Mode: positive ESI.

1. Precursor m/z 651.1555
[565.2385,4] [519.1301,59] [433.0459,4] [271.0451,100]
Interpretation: Level 4: C29H30O17 | [M+H]+. Eluted at 95.0 min. Collision energy 35.
Peak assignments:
519.1301: C28H23O10+
271.0451: C11H11O8+

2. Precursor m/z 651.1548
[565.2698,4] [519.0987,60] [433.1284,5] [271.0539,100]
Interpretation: Level 4: C29H30O17 | [M+H]+. Eluted at 51.3 min. Collision energy 35.
Peak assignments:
519.0987: C20H23O16+
433.1284: C25H21O7+

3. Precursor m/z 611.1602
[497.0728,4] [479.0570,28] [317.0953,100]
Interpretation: Composition C27H31O16+; not identified further. (p = 0.96). Eluted at 43.3 min. Collision energy 35.
Peak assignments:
317.0953: C24H13O+

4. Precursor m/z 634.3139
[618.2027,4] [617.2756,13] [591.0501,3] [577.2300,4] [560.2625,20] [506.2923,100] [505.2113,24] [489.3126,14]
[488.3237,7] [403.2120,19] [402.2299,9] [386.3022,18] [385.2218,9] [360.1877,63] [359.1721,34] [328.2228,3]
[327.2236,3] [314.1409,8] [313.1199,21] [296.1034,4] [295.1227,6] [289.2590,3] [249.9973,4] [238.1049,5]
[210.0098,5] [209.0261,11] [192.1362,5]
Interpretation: Formula only (level 4): C33H40FN7O5, [M+H]+. Eluted at 70.0 min. Collision energy 35.
Peak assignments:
560.2625: C29H34N7O5+ (loss of C4H7F)
403.2120: C24H27N4O2+
360.1877: C23H23FN3+
295.1227: C21H15N2+

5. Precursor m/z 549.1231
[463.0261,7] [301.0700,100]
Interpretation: Composition C25H25O14+; not identified further. (p = 0.92). Eluted at 52.7 min. Collision energy 35.
Peak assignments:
301.0700: C16H13O6+
Chance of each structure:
Peonidin 3-(6''-malonyl-glucoside), COc1cc(-c2[o+]c3cc(O)cc(O)c3cc2OC2OC(COC(=O)CC(=O)O)C(O)C(O)C2O)ccc1O as [M]+: 18%
Chrysoeriol 7-O-(6''-malonyl-glucoside), COc1cc(-c2cc(=O)c3c(O)cc(OC4OC(COC(=O)CC(=O)O)C(O)C(O)C4O)cc3o2)ccc1O as [M+H]+: 8%
COc1c(OC2OC(COC(=O)CC(=O)O)C(O)C(O)C2O)cc2occ(-c3ccc(O)cc3)c(=O)c2c1O as [M+H]+: 7%
COc1c(OC2OC(COC(=O)CC(=O)O)C(O)C(O)C2O)cc2oc(-c3ccc(O)cc3)cc(=O)c2c1O as [M+H]+: 7%
none of these: 60%

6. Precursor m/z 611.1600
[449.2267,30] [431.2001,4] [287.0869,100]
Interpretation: Composition C27H31O16+; not identified further. (p = 0.99). Eluted at 42.0 min. Collision energy 35.

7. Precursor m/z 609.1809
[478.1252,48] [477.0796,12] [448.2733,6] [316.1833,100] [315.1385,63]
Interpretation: Ion formula probably C28H33O15+. (p = 0.66). Eluted at 50.3 min. Collision energy 35.
Peak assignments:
478.1252: C26H22O9+•
477.0796: C25H17O10+
316.1833: C23H24O+•
315.1385: C22H19O2+
Chance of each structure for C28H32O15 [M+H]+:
Diosmin, COc1ccc(-c2cc(=O)c3c(O)cc(OC4OC(COC5OC(C)C(O)C(O)C5O)C(O)C(O)C4O)cc3o2)cc1O: 15%
none of these: 85%

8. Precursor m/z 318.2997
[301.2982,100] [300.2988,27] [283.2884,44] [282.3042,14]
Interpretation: Composition C18H40NO3+; not identified further. (p = 0.96). Eluted at 66.4 min. Collision energy 35.

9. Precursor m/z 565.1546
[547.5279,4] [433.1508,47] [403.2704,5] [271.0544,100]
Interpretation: Ion formula probably C26H29O14+. (p = 0.63). Eluted at 92.7 min. Collision energy 35.
Peak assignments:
433.1508: C22H25O9+
Chance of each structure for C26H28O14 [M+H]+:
Apiin, O=c1cc(-c2ccc(O)cc2)oc2cc(OC3OC(CO)C(O)C(O)C3OC3OCC(O)(CO)C3O)cc(O)c12: 30%
none of these: 70%

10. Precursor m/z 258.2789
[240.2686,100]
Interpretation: Composition C16H36NO+; not identified further. (p = 0.98). Eluted at 67.3 min. Collision energy 35.
Peak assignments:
240.2686: C16H34N+ (loss of H2O)
Chance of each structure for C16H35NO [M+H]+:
16-aminohexadecan-1-ol, NCCCCCCCCCCCCCCCCO: 18%
1-aminohexadecan-2-ol, CCCCCCCCCCCCCCC(O)CN: 5%
none of these: 77%

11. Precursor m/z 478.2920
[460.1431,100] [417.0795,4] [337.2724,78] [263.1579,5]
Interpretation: [M+H]+ of LPE 18:2, C23H44NO7P (rule-based lipid annotation). Eluted at 80.0 min. Collision energy 35.
Peak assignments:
337.2724: C21H37O3+

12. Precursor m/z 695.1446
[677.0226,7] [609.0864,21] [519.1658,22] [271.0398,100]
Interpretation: Formula C30H30O19 ([M+H]+), rings plus double bonds: 16. No structure assigned. Eluted at 45.3 min. Collision energy 35.
Peak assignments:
609.0864: C29H21O15+ (loss of CH10O4)

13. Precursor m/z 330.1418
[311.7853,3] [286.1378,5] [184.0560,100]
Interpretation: Formula C18H20FN3S ([M+H]+), rings plus double bonds: 10. No structure assigned. Eluted at 11.8 min. Collision energy 35.
Peak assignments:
286.1378: C16H20N3S+ (loss of C2HF)
184.0560: C12H7FN+

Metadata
Listed for the study as a whole: Petroselinum crispum, blank sample
MS platform: LTQ-FT (Thermo Fisher Scientific)
Sample: tissue: shoot; cultivar: Paramount; organism: Petroselinum crispum
Title: LC-MS analysis of parsley
Accession: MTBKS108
